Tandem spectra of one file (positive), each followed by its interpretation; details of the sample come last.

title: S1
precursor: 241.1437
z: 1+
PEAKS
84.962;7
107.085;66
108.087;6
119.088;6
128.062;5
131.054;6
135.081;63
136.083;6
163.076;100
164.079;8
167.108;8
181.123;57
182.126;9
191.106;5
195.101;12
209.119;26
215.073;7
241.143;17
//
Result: C13H21O4+; most likely C13H20O4 as [M+H]+. No structure assigned. (p = 0.92). RT 5.7 min.
Peaks:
241.143 = C13H21O4+ precursor
195.101 = C11H15O3+
191.106 = C12H15O2+
181.123 = C11H17O2+
163.076 = C10H11O2+
135.081 = C9H11O+
107.085 = C8H11+

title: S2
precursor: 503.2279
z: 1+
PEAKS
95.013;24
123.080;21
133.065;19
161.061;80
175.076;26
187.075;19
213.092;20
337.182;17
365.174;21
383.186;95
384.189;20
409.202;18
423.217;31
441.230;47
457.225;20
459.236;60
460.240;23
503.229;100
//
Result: The ion is C27H35O9+. (p = 0.91). RT 5.2 min.
Candidates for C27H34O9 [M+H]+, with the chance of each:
Cyclocalamin, COC(=O)CC1OC(C)(C)C2C(=O)C(O)C3(C)C(CCC4(C)C(c5ccoc5)OC(=O)C5OC543)C12C (6%)
Isocyclocalamin, COC(=O)CC1OC(C)(C)C2C(O)C(=O)C3(C)C(CCC4(C)C(c5ccoc5)OC(=O)C5OC543)C12C (6%)
COC(=O)CC1OC(C)(C)C2CC(=O)C3(C)C(C(O)CC4(C)C(c5ccoc5)OC(=O)C5OC543)C12C (4%)
something else (84%)
Peaks:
503.229 = C27H35O9+ precursor
459.236 = C26H35O7+
423.217 = C26H31O5+
409.202 = C25H29O5+
383.186 = C23H27O5+
365.174 = C23H25O4+
213.092 = C14H13O2+
187.075 = C12H11O2+
175.076 = C11H11O2+
133.065 = C9H9O+
123.080 = C8H11O+
95.013 = C5H3O2+

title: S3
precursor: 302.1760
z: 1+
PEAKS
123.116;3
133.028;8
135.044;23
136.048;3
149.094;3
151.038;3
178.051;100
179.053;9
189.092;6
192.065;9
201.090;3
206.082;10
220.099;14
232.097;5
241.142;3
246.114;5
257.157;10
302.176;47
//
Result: C18H24NO3+; most likely C18H23NO3 as [M+H]+. No structure assigned. Class: Prenol lipids. (p = 0.97). RT 6.7 min.
Peaks:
302.176 = C18H24NO3+ precursor
232.097 = C13H14NO3+
192.065 = C10H10NO3+
189.092 = C12H13O2+
178.051 = C9H8NO3+
135.044 = C8H7O2+
133.028 = C8H5O2+

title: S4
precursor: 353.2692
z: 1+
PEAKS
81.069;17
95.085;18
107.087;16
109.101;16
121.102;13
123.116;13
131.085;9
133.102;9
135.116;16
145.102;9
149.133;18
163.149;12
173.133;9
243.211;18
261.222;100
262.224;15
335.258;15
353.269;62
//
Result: The ion is C21H37O4+. Class: Fatty Acyls. (p = 1.00). RT 6.2 min.
Peaks:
353.269 = C21H37O4+ precursor
335.258 = C21H35O3+
261.222 = C18H29O+
243.211 = C18H27+
173.133 = C13H17+
163.149 = C12H19+
149.133 = C11H17+
145.102 = C11H13+
135.116 = C10H15+
133.102 = C10H13+
131.085 = C10H11+
123.116 = C9H15+
109.101 = C8H13+
95.085 = C7H11+
81.069 = C6H9+

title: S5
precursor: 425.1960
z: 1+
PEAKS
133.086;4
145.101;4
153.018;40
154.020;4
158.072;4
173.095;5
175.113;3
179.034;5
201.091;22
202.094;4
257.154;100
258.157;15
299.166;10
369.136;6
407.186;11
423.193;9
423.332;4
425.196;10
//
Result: C25H29O6+; most likely C25H28O6 as [M+H]+. No structure assigned. (p = 0.96). RT 6.7 min.
Candidates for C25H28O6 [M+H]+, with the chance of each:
Sigmoidin A, CC(C)=CCc1cc(C2CC(=O)c3c(O)cc(O)cc3O2)c(CC=C(C)C)c(O)c1O (27%)
C=C(C)CCc1cc(C=CC(=O)c2c(O)cc(O)cc2O)c(CCC(=C)C)c(O)c1O (8%)
something else (65%)
Peaks:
407.186 = C25H27O5+
257.154 = C17H21O2+
201.091 = C13H13O2+
179.034 = C9H7O4+
153.018 = C7H5O4+
145.101 = C11H13+

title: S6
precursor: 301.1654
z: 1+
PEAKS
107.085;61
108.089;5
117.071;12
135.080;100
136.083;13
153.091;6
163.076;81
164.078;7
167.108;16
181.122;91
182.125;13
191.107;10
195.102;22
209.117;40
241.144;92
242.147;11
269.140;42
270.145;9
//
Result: C15H25O6+; most likely C15H24O6 as [M+H]+. No structure assigned. (p = 0.97). RT 5.6 min.
Peaks:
241.144 = C13H21O4+
209.117 = C12H17O3+
195.102 = C11H15O3+
191.107 = C12H15O2+
181.122 = C11H17O2+
167.108 = C10H15O2+
163.076 = C10H11O2+
153.091 = C9H13O2+
135.080 = C9H11O+
117.071 = C9H9+
107.085 = C8H11+

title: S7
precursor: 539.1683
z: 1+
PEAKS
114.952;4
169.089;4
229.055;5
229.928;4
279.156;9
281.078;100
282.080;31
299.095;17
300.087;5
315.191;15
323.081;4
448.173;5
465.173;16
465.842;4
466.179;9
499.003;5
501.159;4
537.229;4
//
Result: The ion is C30H28NaO8+. (p = 0.99). RT 6.4 min.
Peaks:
281.078 = C15H14NaO4+

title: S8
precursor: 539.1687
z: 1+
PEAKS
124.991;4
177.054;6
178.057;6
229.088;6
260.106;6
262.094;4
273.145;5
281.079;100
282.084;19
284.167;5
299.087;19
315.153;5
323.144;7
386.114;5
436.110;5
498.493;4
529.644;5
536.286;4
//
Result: The ion is C30H28NaO8+. (p = 0.98). RT 5.8 min.
Peaks:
323.144 = C24H19O+
281.079 = C15H14NaO4+
177.054 = C10H9O3+

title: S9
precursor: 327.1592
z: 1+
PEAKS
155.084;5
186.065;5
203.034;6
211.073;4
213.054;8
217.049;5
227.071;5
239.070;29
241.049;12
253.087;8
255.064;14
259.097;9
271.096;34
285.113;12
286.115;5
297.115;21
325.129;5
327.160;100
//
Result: C20H23O4+; most likely C20H22O4 as [M+H]+. No structure assigned. (p = 0.96). RT 6.8 min.
Candidates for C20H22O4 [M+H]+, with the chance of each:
Dentatin, C=CC(C)(C)c1c2c(c(OC)c3ccc(=O)oc13)C=CC(C)(C)O2 (29%)
C=CC(C)(C)c1c(OC)c2c(c3ccc(=O)oc13)OC(C)(C)C=C2 (17%)
something else (54%)
Peaks:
327.160 = C20H23O4+ precursor
285.113 = C17H17O4+
271.096 = C16H15O4+
259.097 = C15H15O4+
241.049 = C14H9O4+
239.070 = C15H11O3+
227.071 = C14H11O3+
217.049 = C12H9O4+
213.054 = C13H9O3+
203.034 = C11H7O4+

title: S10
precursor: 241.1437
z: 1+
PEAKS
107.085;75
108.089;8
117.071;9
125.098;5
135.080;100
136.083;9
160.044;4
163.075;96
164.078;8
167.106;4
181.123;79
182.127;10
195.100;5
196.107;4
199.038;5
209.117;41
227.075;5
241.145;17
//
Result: C13H21O4+; most likely C13H20O4 as [M+H]+. No structure assigned. (p = 0.93). RT 5.6 min.
Peaks:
241.145 = C13H21O4+ precursor
209.117 = C12H17O3+
181.123 = C11H17O2+
167.106 = C10H15O2+
163.075 = C10H11O2+
135.080 = C9H11O+
117.071 = C9H9+
107.085 = C8H11+

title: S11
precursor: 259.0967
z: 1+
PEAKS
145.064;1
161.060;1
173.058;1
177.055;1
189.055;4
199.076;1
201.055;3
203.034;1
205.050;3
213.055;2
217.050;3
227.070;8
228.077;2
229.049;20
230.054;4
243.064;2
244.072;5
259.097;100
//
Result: The ion is C15H15O4+. Class: Coumarins and derivatives. (p = 1.00). RT 5.9 min.
Peaks:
259.097 = C15H15O4+ precursor
229.049 = C13H9O4+
227.070 = C14H11O3+
217.050 = C12H9O4+
213.055 = C13H9O3+
205.050 = C11H9O4+
203.034 = C11H7O4+
201.055 = C12H9O3+
199.076 = C13H11O2+
189.055 = C11H9O3+
177.055 = C10H9O3+
161.060 = C10H9O2+
145.064 = C10H9O+

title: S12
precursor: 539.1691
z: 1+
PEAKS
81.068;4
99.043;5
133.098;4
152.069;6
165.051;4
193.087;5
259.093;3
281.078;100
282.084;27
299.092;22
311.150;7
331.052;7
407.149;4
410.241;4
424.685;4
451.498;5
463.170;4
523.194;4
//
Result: The ion is C30H28NaO8+. (p = 0.97). RT 6.4 min.
Peaks:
299.092 = C17H15O5+
281.078 = C15H14NaO4+
99.043 = C5H7O2+

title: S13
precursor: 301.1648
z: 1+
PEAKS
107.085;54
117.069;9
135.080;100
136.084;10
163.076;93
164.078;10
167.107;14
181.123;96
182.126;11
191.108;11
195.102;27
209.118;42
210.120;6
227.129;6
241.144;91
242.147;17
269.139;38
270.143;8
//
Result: C15H25O6+; most likely C15H24O6 as [M+H]+. No structure assigned. (p = 0.97). RT 5.6 min.
Peaks:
269.139 = C14H21O5+
241.144 = C13H21O4+
227.129 = C12H19O4+
209.118 = C12H17O3+
195.102 = C11H15O3+
191.108 = C12H15O2+
181.123 = C11H17O2+
167.107 = C10H15O2+
163.076 = C10H11O2+
135.080 = C9H11O+
117.069 = C9H9+
107.085 = C8H11+

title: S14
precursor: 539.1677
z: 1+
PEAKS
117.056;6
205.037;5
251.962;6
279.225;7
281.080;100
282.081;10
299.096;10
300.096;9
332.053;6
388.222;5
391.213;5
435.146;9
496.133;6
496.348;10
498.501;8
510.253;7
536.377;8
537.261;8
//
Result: The ion is C30H28NaO8+. (p = 0.94). RT 7.2 min.
Peaks:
281.080 = C17H13O4+

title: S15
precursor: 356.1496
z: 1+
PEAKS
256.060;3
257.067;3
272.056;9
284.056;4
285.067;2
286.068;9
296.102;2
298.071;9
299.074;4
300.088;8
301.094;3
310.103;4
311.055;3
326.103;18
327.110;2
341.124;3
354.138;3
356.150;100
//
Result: C20H22NO5+; most likely C20H21NO5 as [M+H]+. No structure assigned. Class: Quinolines and derivatives. (p = 0.94). RT 6.5 min.
Peaks:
356.150 = C20H22NO5+ precursor
327.110 = C18H17NO5+•
326.103 = C18H16NO5+
300.088 = C16H14NO5+
298.071 = C16H12NO5+
284.056 = C15H10NO5+
272.056 = C14H10NO5+
257.067 = C14H11NO4+•
256.060 = C14H10NO4+

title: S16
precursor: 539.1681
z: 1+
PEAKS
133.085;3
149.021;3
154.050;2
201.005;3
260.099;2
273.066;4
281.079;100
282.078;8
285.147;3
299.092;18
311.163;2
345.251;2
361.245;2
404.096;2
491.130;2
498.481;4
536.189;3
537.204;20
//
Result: The ion is C30H28NaO8+. (p = 0.97). RT 5.2 min.
Peaks:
299.092 = C17H15O5+
281.079 = C15H14NaO4+

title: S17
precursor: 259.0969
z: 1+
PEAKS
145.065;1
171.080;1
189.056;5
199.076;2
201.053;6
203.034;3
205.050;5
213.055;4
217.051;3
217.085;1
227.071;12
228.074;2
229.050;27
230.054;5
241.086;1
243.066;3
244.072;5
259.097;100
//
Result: C15H15O4+; most likely C15H14O4 as [M+H]+. No structure assigned. Class: Coumarins and derivatives. (p = 0.91). RT 5.4 min.
Candidates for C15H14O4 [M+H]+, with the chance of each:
Xanthoxyletin, COc1c2c(cc3oc(=O)ccc13)OC(C)(C)C=C2 (24%)
5-Methoxyseselin, COc1cc2c(c3oc(=O)ccc13)C=CC(C)(C)O2 (7%)
something else (69%)
Peaks:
259.097 = C15H15O4+ precursor
243.066 = C14H11O4+
241.086 = C15H13O3+
229.050 = C13H9O4+
227.071 = C14H11O3+
213.055 = C13H9O3+
205.050 = C11H9O4+
203.034 = C11H7O4+
189.056 = C11H9O3+
171.080 = C12H11O+
145.065 = C10H9O+

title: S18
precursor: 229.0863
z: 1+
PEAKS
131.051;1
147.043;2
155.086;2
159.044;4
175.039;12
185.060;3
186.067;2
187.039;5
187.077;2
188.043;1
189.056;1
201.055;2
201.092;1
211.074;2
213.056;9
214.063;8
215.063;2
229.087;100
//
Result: C14H13O3+; most likely C14H12O3 as [M+H]+. No structure assigned. (p = 0.97). RT 5.9 min.
Candidates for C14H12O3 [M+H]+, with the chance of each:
Seselin, CC1(C)C=Cc2c(ccc3ccc(=O)oc23)O1 (19%)
Xanthyletin, CC1(C)C=Cc2cc3ccc(=O)oc3cc2O1 (11%)
something else (70%)
Peaks:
229.087 = C14H13O3+ precursor
214.063 = C13H10O3+•
201.055 = C12H9O3+
187.039 = C11H7O3+
186.067 = C12H10O2+•
185.060 = C12H9O2+
175.039 = C10H7O3+
159.044 = C10H7O2+
155.086 = C12H11+
147.043 = C9H7O2+

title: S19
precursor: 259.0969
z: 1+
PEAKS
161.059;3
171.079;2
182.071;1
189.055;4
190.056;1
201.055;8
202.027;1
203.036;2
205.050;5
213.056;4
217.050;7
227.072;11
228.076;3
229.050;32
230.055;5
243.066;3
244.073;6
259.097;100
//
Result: C15H15O4+; most likely C15H14O4 as [M+H]+. No structure assigned. Class: Coumarins and derivatives. (p = 0.91). RT 6.0 min.
Candidates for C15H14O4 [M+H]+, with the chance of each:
Xanthoxyletin, COc1c2c(cc3oc(=O)ccc13)OC(C)(C)C=C2 (24%)
5-Methoxyseselin, COc1cc2c(c3oc(=O)ccc13)C=CC(C)(C)O2 (7%)
something else (69%)
Peaks:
259.097 = C15H15O4+ precursor
244.073 = C14H12O4+•
229.050 = C13H9O4+
217.050 = C12H9O4+
213.056 = C13H9O3+
205.050 = C11H9O4+
201.055 = C12H9O3+
189.055 = C11H9O3+
161.059 = C10H9O2+

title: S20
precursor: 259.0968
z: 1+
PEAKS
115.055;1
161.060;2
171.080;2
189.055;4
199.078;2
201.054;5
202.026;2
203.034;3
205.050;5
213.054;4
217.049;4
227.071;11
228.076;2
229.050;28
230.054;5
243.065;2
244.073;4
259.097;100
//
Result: The ion is C15H15O4+. Class: Coumarins and derivatives. (p = 1.00). RT 6.0 min.
Peaks:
259.097 = C15H15O4+ precursor
244.073 = C14H12O4+•
243.065 = C14H11O4+
229.050 = C13H9O4+
227.071 = C14H11O3+
217.049 = C12H9O4+
205.050 = C11H9O4+
203.034 = C11H7O4+
201.054 = C12H9O3+
189.055 = C11H9O3+
171.080 = C12H11O+
161.060 = C10H9O2+
115.055 = C9H7+

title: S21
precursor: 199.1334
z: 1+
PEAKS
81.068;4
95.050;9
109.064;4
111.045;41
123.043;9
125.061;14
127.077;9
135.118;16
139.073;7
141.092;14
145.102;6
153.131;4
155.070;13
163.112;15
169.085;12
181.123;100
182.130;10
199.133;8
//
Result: C11H19O3+; most likely C11H18O3 as [M+H]+. No structure assigned. (p = 0.97). RT 4.5 min.
Peaks:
199.133 = C11H19O3+ precursor
181.123 = C11H17O2+
163.112 = C11H15O+
155.070 = C8H11O3+
141.092 = C8H13O2+
125.061 = C7H9O2+
111.045 = C6H7O2+
109.064 = C7H9O+
95.050 = C6H7O+

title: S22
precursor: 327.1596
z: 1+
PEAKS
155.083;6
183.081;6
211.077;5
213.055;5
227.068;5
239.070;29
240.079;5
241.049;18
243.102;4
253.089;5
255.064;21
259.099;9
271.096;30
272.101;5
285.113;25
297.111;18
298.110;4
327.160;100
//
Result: C20H23O4+; most likely C20H22O4 as [M+H]+. No structure assigned. (p = 0.97). RT 4.9 min.
Candidates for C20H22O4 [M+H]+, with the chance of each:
Dentatin, C=CC(C)(C)c1c2c(c(OC)c3ccc(=O)oc13)C=CC(C)(C)O2 (29%)
C=CC(C)(C)c1c(OC)c2c(c3ccc(=O)oc13)OC(C)(C)C=C2 (17%)
something else (54%)
Peaks:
327.160 = C20H23O4+ precursor
297.111 = C18H17O4+
271.096 = C16H15O4+
255.064 = C15H11O4+
243.102 = C15H15O3+
239.070 = C15H11O3+
213.055 = C13H9O3+
183.081 = C13H11O+

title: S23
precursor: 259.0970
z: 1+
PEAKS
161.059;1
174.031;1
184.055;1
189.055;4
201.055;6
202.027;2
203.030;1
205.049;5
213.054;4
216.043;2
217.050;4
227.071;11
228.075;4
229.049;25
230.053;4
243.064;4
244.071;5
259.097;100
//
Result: The ion is C15H15O4+. Class: Coumarins and derivatives. (p = 1.00). RT 6.5 min.
Peaks:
259.097 = C15H15O4+ precursor
243.064 = C14H11O4+
229.049 = C13H9O4+
227.071 = C14H11O3+
217.050 = C12H9O4+
213.054 = C13H9O3+
205.049 = C11H9O4+
201.055 = C12H9O3+
189.055 = C11H9O3+
161.059 = C10H9O2+

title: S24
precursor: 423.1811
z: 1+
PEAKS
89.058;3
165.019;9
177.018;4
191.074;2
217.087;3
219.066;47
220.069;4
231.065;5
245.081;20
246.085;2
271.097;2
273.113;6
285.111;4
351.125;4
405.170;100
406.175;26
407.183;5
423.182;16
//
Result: C25H27O6+; most likely C25H26O6 as [M+H]+. No structure assigned. Class: Flavonoids. (p = 0.99). RT 7.2 min.
Candidates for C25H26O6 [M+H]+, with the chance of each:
C=C(C)C(O)Cc1cc(C2CC(=O)c3c(O)cc4c(c3O2)C=CC(C)(C)O4)ccc1O (in silico) (15%)
something else (85%)
Peaks:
423.182 = C25H27O6+ precursor
405.170 = C25H25O5+
245.081 = C14H13O4+
231.065 = C13H11O4+
219.066 = C12H11O4+
177.018 = C9H5O4+
165.019 = C8H5O4+

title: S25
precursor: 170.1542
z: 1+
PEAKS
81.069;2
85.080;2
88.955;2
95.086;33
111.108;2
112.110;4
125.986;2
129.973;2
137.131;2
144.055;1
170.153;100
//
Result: The ion is C10H20NO+. (p = 0.99). RT 5.7 min.
Peaks:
170.153 = C10H20NO+ precursor
95.086 = C7H11+

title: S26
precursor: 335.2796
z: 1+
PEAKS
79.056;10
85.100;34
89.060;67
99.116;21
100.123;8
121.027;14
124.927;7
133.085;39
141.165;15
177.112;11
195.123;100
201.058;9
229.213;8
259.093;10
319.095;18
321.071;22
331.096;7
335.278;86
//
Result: C18H39O5+; most likely C18H38O5 as [M+H]+. No structure assigned. Class: Organooxygen compounds. (p = 0.92). RT 6.8 min.
Candidates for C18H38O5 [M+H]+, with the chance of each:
2-[2-[2-(2-decoxyethoxy)ethoxy]ethoxy]ethanol, CCCCCCCCCCOCCOCCOCCOCCO (38%)
2-[2-[2-[2-(2-methylnonoxy)ethoxy]ethoxy]ethoxy]ethanol, CCCCCCCC(C)COCCOCCOCCOCCO (5%)
2-[2-[2-[2-(3-methylnonoxy)ethoxy]ethoxy]ethoxy]ethanol, CCCCCCC(C)CCOCCOCCOCCOCCO (4%)
something else (53%)
Peaks:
335.278 = C18H39O5+ precursor
195.123 = C8H19O5+
141.165 = C10H21+

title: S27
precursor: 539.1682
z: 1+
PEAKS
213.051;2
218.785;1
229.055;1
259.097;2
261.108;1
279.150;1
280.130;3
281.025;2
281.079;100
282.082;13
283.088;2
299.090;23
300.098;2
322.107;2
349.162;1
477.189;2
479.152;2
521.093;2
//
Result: The ion is C30H28NaO8+. (p = 0.99). RT 5.7 min.
Peaks:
299.090 = C15H16NaO5+
281.079 = C15H14NaO4+

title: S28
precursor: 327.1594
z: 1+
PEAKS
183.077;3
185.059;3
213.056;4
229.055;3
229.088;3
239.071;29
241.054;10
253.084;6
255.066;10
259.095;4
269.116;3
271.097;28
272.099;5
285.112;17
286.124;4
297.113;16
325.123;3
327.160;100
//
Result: C20H23O4+; most likely C20H22O4 as [M+H]+. No structure assigned. (p = 0.97). RT 5.0 min.
Candidates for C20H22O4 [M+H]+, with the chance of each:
Dentatin, C=CC(C)(C)c1c2c(c(OC)c3ccc(=O)oc13)C=CC(C)(C)O2 (29%)
C=CC(C)(C)c1c(OC)c2c(c3ccc(=O)oc13)OC(C)(C)C=C2 (17%)
something else (54%)
Peaks:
327.160 = C20H23O4+ precursor
297.113 = C18H17O4+
285.112 = C17H17O4+
271.097 = C16H15O4+
255.066 = C15H11O4+
239.071 = C15H11O3+
185.059 = C12H9O2+

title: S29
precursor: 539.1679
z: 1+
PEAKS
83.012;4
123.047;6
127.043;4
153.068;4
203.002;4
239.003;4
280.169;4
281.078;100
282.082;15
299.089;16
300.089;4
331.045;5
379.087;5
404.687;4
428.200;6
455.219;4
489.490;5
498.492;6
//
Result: The ion is C30H28NaO8+. (p = 0.97). RT 6.5 min.
Peaks:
331.045 = C16H11O8+
299.089 = C15H16NaO5+
281.078 = C15H14NaO4+

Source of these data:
Sample origin: Citrus sinensis
Mass spectrometer: maXis 4G
Preparation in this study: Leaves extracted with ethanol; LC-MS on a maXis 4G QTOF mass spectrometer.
Material: leaf
Method: maXis 4G LC-MS
Extract: ethanol
Title: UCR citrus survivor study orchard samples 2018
